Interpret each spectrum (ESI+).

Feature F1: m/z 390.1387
179.070; 100 (C10H11O3+)
197.081; 43 (C10H13O4+)
123.044; 26 (C7H7O2+)
151.075; 8 (C9H11O2+)
161.059; 6 (C10H9O2+)
133.065; 5 (C9H9O+)
340.292; 4
343.375; 4
195.812; 4
Interpretation: Ion C16H24NO10+, likely [M+NH4]+ of C16H20O10; structure open. Class: Organooxygen compounds. (p = 0.98). Retention time: 192 s.

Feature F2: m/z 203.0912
121.065; 100 (C8H9O+)
149.059; 80 (C9H9O2+)
85.028; 67 (C4H5O2+)
107.049; 43 (C7H7O+)
79.054; 42 (C6H7+)
139.075; 31 (C8H11O2+)
93.070; 25 (C7H9+)
55.018; 21 (C3H3O+)
167.070; 20 (C9H11O3+)
185.081; 19 (C9H13O4+)
Interpretation: Tentative composition C9H15O5+. (p = 0.89). Retention time: 132 s.

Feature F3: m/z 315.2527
203.128; 100 (C10H19O4+)
121.101; 56 (C9H13+)
139.112; 44 (C9H15O+)
81.070; 37 (C6H9+)
69.070; 37 (C5H9+)
259.191; 33 (C14H27O4+ (piece *OC(=O)CCCCCCCCC(=O)OCCCC))
93.070; 32 (C7H9+)
95.086; 18 (C7H11+)
97.101; 15 (C7H13+)
67.054; 13 (C5H7+)
Interpretation: Neutral formula C18H34O4 ([M+H]+); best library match Dibutyl sebacate, SMILES C(=O)(CCCCCCCCC(=O)OCCCC)OCCCC. Class: Fatty Acyls. Retention time: 110 s.

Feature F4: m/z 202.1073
185.080; 100 (C9H13O4+)
121.065; 62 (C8H9O+)
149.059; 48 (C9H9O2+)
85.028; 20 (C4H5O2+)
107.049; 19 (C7H7O+)
93.070; 18 (C7H9+)
167.070; 17 (C9H11O3+)
55.018; 13 (C3H3O+)
79.054; 9 (C6H7+)
139.075; 8 (C8H11O2+)
Interpretation: Ion C9H16NO4+, likely [M+NH4]+ of C9H12O4; structure open. (p = 0.92). Retention time: 185 s.
Structure candidates for C9H12O4 [M+NH4]+, most likely first: 0.16 O=C1CCC(CC2CCC(=O)O2)O1 (in silico) | 0.03 2-methylidene-4-(5-oxooxolan-2-yl)butanoic acid, C=C(CCC1CCC(=O)O1)C(=O)O | 0.81 none of these

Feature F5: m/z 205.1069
123.080; 100 (C8H11O+)
95.085; 53 (C7H11+)
81.070; 33 (C6H9+)
151.075; 30 (C9H11O2+)
187.096; 27 (C9H15O4+)
79.054; 21 (C6H7+)
141.091; 19 (C8H13O2+)
169.086; 17 (C9H13O3+)
105.070; 13 (C8H9+)
67.054; 5 (C5H7+)
Interpretation: Ion C9H17O5+, likely [M+H]+ of C9H16O5; structure open. (p = 1.00). Retention time: 202 s.
Structure candidates for C9H16O5 [M+H]+, most likely first: 0.15 4-hydroxynonanedioic acid, O=C(O)CCCCC(O)CCC(=O)O | 0.08 3-hydroxynonanedioic acid, O=C(O)CCCCCC(O)CC(=O)O (in silico) | 0.07 2-hydroxynonanedioic acid, O=C(O)CCCCCCC(O)C(=O)O | 0.70 none of these

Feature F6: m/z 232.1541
85.028; 100 (C4H5O2+)
232.154; 36 (C11H22NO4+ (precursor))
173.081; 12 (C8H13O4+)
60.081; 9 (C3H10N+)
Interpretation: [M]+ of CAR 4:0, C11H22NO4; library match, given at the level the spectrum supports. (acylcarnitine). Retention time: 141 s.

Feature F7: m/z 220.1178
90.055; 100 (C3H8NO2+)
220.117; 49 (C9H18NO5+ (precursor))
202.107; 31 (C9H16NO4+)
184.096; 20 (C9H14NO3+)
124.076; 16 (C7H10NO+)
72.044; 13 (C3H6NO+)
98.024; 12 (C4H4NO2+)
116.034; 12 (C4H6NO3+)
85.065; 11 (C5H9O+)
103.075; 9 (C5H11O2+)
Interpretation: Ion formula C9H18NO5+; adduct and structure open. (p = 1.00). Retention time: 139 s.

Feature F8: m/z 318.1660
86.096; 100 (C5H12N+)
229.117; 21 (C10H17N2O4+)
183.113; 13 (C9H15N2O2+)
201.123; 11 (C9H17N2O3+)
205.082; 9 (C7H13N2O5+)
90.055; 8 (C3H8NO2+)
255.041; 8
124.039; 8 (C6H6NO2+)
141.915; 7
112.036; 6
Interpretation: Ion C13H24N3O6+, likely [M+H]+ of C13H23N3O6; structure open. Class: Polypeptides. (p = 0.97). Retention time: 160 s.
Structure candidates for C13H23N3O6 [M+H]+, most likely first: 0.43 Ile-Asp-Ala, CCC(C)C(N)C(=O)NC(CC(=O)O)C(=O)NC(C)C(=O)O | 0.09 Leu-Asp-Ala, CC(C)CC(N)C(=O)NC(CC(=O)O)C(=O)NC(C)C(=O)O | 0.48 none of these

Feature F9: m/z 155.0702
111.044; 100 (C6H7O2+)
81.070; 97 (C6H9+)
109.065; 58 (C7H9O+)
155.070; 51 (C8H11O3+ (precursor))
83.049; 40 (C5H7O+)
137.060; 30 (C8H9O2+)
55.018; 20 (C3H3O+)
79.054; 19 (C6H7+)
127.075; 18 (C7H11O2+)
72.937; 17
Interpretation: Ion formula C8H11O3+; adduct and structure open. (p = 1.00). Retention time: 200 s.

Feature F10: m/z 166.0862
120.081; 100 (C8H10N+)
124.076; 17
166.086; 16 (C9H12NO2+ (precursor))
103.054; 9 (C8H7+)
138.092; 5
93.070; 3 (C7H9+)
Interpretation: Level 2: Phenylalanine | C9H11NO2 | [M+H]+ | OC(=O)C(N)Cc1ccccc1. Class: Organic acids and derivatives > Carboxylic acids and derivatives. Retention time: 189 s.

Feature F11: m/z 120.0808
120.081; 100 (C8H10N+ (precursor))
103.054; 30 (C8H7+)
93.070; 13 (C7H9+)
97.009; 7
74.060; 4
Interpretation: Ion formula C8H10N+; adduct and structure open. (p = 1.00). Retention time: 110 s.

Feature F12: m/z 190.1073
173.081; 100 (C8H13O4+)
137.060; 95 (C8H9O2+)
162.055; 45
109.065; 42 (C7H9O+)
155.070; 34 (C8H11O3+)
81.070; 31 (C6H9+)
127.075; 22 (C7H11O2+)
111.044; 22 (C6H7O2+)
83.049; 4
93.070; 4
Interpretation: Ion C8H16NO4+, likely [M+NH4]+ of C8H12O4; structure open. (p = 0.98). Retention time: 194 s.

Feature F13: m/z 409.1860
188.070; 100 (C11H10NO2+)
146.060; 55 (C9H8NO+)
205.097; 41 (C11H13N2O2+)
118.065; 16 (C8H8N+)
144.081; 10 (C10H10N+)
159.092; 5 (C10H11N2+)
132.081; 5 (C9H10N+)
170.060; 3
Interpretation: Ion formula C22H25N4O4+; adduct and structure open. Class: Indoles and derivatives. (p = 1.00). Retention time: 173 s.
Structure candidates for C11H12N2O2 [2M+H]+, most likely first: 0.30 Tryptophan, NC(Cc1c[nH]c2ccccc12)C(=O)O | 0.70 none of these

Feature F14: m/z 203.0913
85.028; 100 (C4H5O2+)
101.060; 38 (C5H9O2+)
125.059; 20 (C7H9O2+)
145.049; 12 (C6H9O4+)
185.081; 11 (C9H13O4+)
103.039; 10 (C4H7O3+)
57.034; 9 (C3H5O+)
97.064; 8 (C6H9O+)
86.096; 8
117.980; 7
Interpretation: Ion formula C9H15O5+; adduct and structure open. (p = 0.95). Retention time: 178 s.

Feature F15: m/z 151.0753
123.080; 100 (C8H11O+)
105.070; 21 (C8H9+)
95.085; 21 (C7H11+)
67.054; 10 (C5H7+)
79.054; 7 (C6H7+)
95.049; 7 (C6H7O+)
151.075; 6 (C9H11O2+ (precursor))
89.060; 5
81.070; 5 (C6H9+)
93.070; 4
Interpretation: Ion formula C9H11O2+; adduct and structure open. Possibly formed in the source. (p = 1.00). Retention time: 201 s.

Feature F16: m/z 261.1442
86.096; 100 (C5H12N+)
84.044; 62 (C4H6NO+)
132.102; 59 (C6H14NO2+)
261.144; 23 (C11H21N2O5+ (precursor))
198.112; 11 (C10H16NO3+)
130.050; 11 (C5H8NO3+)
244.117; 10 (C11H18NO5+)
142.050; 4 (C6H8NO3+)
Interpretation: [M+H]+ of gamma-Glutamylleucine (C11H20N2O5); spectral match. CC(C)CC(N=C(O)CCC(N)C(=O)O)C(=O)O Isomers are not excluded. Compound class: Organic acids and derivatives / Carboxylic acids and derivatives. Retention time: 197 s.

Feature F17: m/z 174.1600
129.102; 100 (C6H13N2O+)
86.096; 12 (C5H12N+)
174.160; 11 (C8H20N3O+ (precursor))
103.123; 8 (C5H15N2+)
58.065; 8 (C3H8N+)
Interpretation: Ion formula C8H20N3O+; adduct and structure open. (p = 1.00). Retention time: 146 s.
Structure candidates for C8H19N3O [M+H]+, most likely first: 0.20 1-[3-(dimethylamino)propyl]-3-ethylurea, CCNC(=O)NCCCN(C)C | 0.80 none of these

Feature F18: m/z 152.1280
59.049; 100 (C3H7O+)
117.091; 8 (C6H13O2+)
107.049; 5
124.075; 4
124.088; 4
110.060; 4
106.065; 4
52.014; 3
Interpretation: Ion C6H18NO3+, likely [M+NH4]+ of C6H14O3; structure open. Class: Organooxygen compounds. (p = 0.94). Retention time: 177 s.
Structure candidates for C6H14O3 [M+NH4]+, most likely first: 0.12 poly(propylene glycol) macromolecule, CC(O)COC(C)CO | 0.12 1,1'-oxydi-2-propanol, CC(O)COCC(C)O | 0.05 2-(1-hydroxypropan-2-yloxy)propan-1-ol, CC(CO)OC(C)CO | 0.71 none of these

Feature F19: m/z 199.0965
135.080; 100 (C9H11O+)
93.070; 90 (C7H9+)
163.075; 54 (C10H11O2+)
199.096; 44 (C10H15O4+ (precursor))
117.070; 29 (C9H9+)
74.096; 29
79.054; 26 (C6H7+)
153.091; 25 (C9H13O2+)
107.049; 19 (C7H7O+)
121.064; 13 (C8H9O+)
Interpretation: Ion formula C10H15O4+; adduct and structure open. (p = 1.00). Retention time: 191 s.

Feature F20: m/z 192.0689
104.053; 100 (C4H10NS+)
144.065; 77 (C6H10NO3+)
98.060; 73 (C5H8NO+)
56.050; 70 (C3H6N+)
150.058; 60 (C5H12NO2S+)
61.011; 46 (C2H5S+)
133.032; 39 (C5H9O2S+)
146.063; 19 (C6H12NOS+)
102.055; 15 (C4H8NO2+)
174.084; 6
Interpretation: C7H13NO3S, seen as [M+H]+. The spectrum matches N-acetyl-dl-methionine, CSCCC(NC(C)=O)C(=O)O (MSI level 2). Ambiguous: CCCC(=O)NC(CS)C(=O)O fits too. Class: Carboxylic acids and derivatives. Retention time: 193 s.

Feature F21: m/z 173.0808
109.065; 100 (C7H9O+)
137.060; 83 (C8H9O2+)
81.070; 71 (C6H9+)
127.075; 31 (C7H11O2+)
111.044; 31 (C6H7O2+)
155.070; 15 (C8H11O3+)
85.065; 13 (C5H9O+)
79.054; 13 (C6H7+)
67.054; 11 (C5H7+)
173.081; 10 (C8H13O4+ (precursor))
Interpretation: Ion formula C8H13O4+; adduct and structure open. (p = 1.00). Retention time: 200 s.

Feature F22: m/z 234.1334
199.096; 100 (C10H15O4+)
135.080; 39 (C9H11O+)
93.070; 36 (C7H9+)
163.075; 28 (C10H11O2+)
153.091; 20 (C9H13O2+)
117.070; 12 (C9H9+)
181.085; 10 (C10H13O3+)
79.054; 9 (C6H7+)
217.107; 9 (C10H17O5+)
121.065; 8 (C8H9O+)
Interpretation: Ion formula C10H20NO5+; adduct and structure open. (p = 1.00). Retention time: 193 s.

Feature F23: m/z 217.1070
113.060; 100 (C6H9O2+)
159.065; 85 (C7H11O4+)
121.065; 73 (C8H9O+)
149.060; 56 (C9H9O2+)
71.049; 55 (C4H7O+)
139.075; 49 (C8H11O2+)
93.070; 46 (C7H9+)
85.028; 42 (C4H5O2+)
79.054; 37 (C6H7+)
199.097; 28 (C10H15O4+)
Interpretation: Tentative composition C10H17O5+. (p = 0.78). Retention time: 201 s.

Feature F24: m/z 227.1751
227.175; 100 (C12H23N2O2+ (precursor))
96.081; 50 (C6H10N+)
114.091; 28 (C6H12NO+)
209.164; 22 (C12H21N2O+)
69.070; 19 (C5H9+)
113.107; 8 (C6H13N2+)
79.054; 7 (C6H7+)
162.967; 6
100.112; 4 (C6H14N+)
80.915; 4
Interpretation: Ion formula C12H23N2O2+; adduct and structure open. (p = 0.99). Retention time: 183 s.

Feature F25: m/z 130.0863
84.044; 100 (C4H6NO+)
74.024; 57 (C2H4NO2+)
84.081; 57 (C5H10N+)
130.086; 27 (C6H12NO2+ (precursor))
88.112; 22
85.065; 12 (C5H9O+)
67.054; 11 (C5H7+)
112.075; 9 (C6H10NO+)
102.091; 7 (C5H12NO+)
74.060; 6 (C3H8NO+)
Interpretation: Ion formula C6H12NO2+; adduct and structure open. Class: Carboxylic acids and derivatives. (p = 1.00). Retention time: 113 s.
Structure candidates for C6H13NO3 [M+H-H2O]+, most likely first: 0.10 Hydroxyisoleucine, CC(O)C(C)C(N)C(=O)O | 0.05 2-amino-4-hydroxyhexanoic acid, CCC(O)CC(N)C(=O)O | 0.85 none of these

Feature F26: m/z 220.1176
139.075; 100 (C8H11O2+)
167.070; 76 (C9H11O3+)
185.081; 47 (C9H13O4+)
111.080; 28 (C7H11O+)
93.070; 18 (C7H9+)
125.060; 18 (C7H9O2+)
55.018; 16 (C3H3O+)
121.065; 11 (C8H9O+)
149.060; 9 (C9H9O2+)
97.064; 8 (C6H9O+)
Interpretation: Ion formula C9H18NO5+; adduct and structure open. (p = 1.00). Retention time: 169 s.

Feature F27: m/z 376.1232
165.055; 100 (C9H9O3+)
183.065; 66 (C9H11O4+)
137.060; 62 (C8H9O2+)
123.044; 13 (C7H7O2+)
307.379; 6
187.880; 6
340.836; 6
328.383; 6
282.293; 6
197.941; 5
Interpretation: Ion C15H22NO10+, likely [M+NH4]+ of C15H18O10; structure open. Class: Organooxygen compounds. (p = 0.96). Retention time: 125 s.
Structure candidates for C15H18O10 [M+NH4]+, most likely first: 0.08 O=C(O)CCc1cc(O)cc(OC2OC(C(=O)O)C(O)C(O)C2O)c1 | 0.03 O=C(CCc1cc(O)cc(O)c1)OC1OC(C(=O)O)C(O)C(O)C1O (in silico) | 0.89 none of these

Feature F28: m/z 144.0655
98.060; 100 (C5H8NO+)
116.972; 52
84.960; 50
70.065; 42 (C4H8N+)
84.044; 40 (C4H6NO+)
88.039; 32 (C3H6NO2+)
98.096; 31
144.066; 18 (C6H10NO3+ (precursor))
117.980; 16
102.970; 12
Interpretation: Ion formula C6H10NO3+; adduct and structure open. Class: Carboxylic acids and derivatives. (p = 0.99). Retention time: 119 s.

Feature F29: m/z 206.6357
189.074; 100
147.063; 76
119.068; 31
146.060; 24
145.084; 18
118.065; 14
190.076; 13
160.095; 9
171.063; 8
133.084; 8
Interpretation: Unassigned. Retention time: 173 s.

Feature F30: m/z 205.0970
188.070; 100 (C11H10NO2+)
146.060; 93 (C9H8NO+)
118.065; 36 (C8H8N+ (piece *c1c[nH]c2ccccc12))
144.081; 19 (C10H10N+)
159.091; 11 (C10H11N2+ tryptophan immonium)
132.081; 11 (C9H10N+ (piece *Cc1c[nH]c2ccccc12))
170.060; 7 (C11H8NO+)
143.073; 5
142.065; 3 (C10H8N+)
130.065; 3 (C9H8N+ indolylmethyl (quinolinium))
Interpretation: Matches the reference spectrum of Tryptophan. Formula C11H12N2O2, ion [M+H]+, structure NC(Cc1c[nH]c2ccccc12)C(=O)O. Class: Organoheterocyclic compounds / Indoles and derivatives. Retention time: 147 s.

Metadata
Species: Mus musculus
Acquired on: Q Exactive
Study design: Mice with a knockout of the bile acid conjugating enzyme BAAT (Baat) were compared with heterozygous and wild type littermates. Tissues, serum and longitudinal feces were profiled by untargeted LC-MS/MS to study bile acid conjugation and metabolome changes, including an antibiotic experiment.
This injection: material: blood serum; genotype: wild type; extract: 70% methanol
Data set: BAAT knockout mouse metabolome
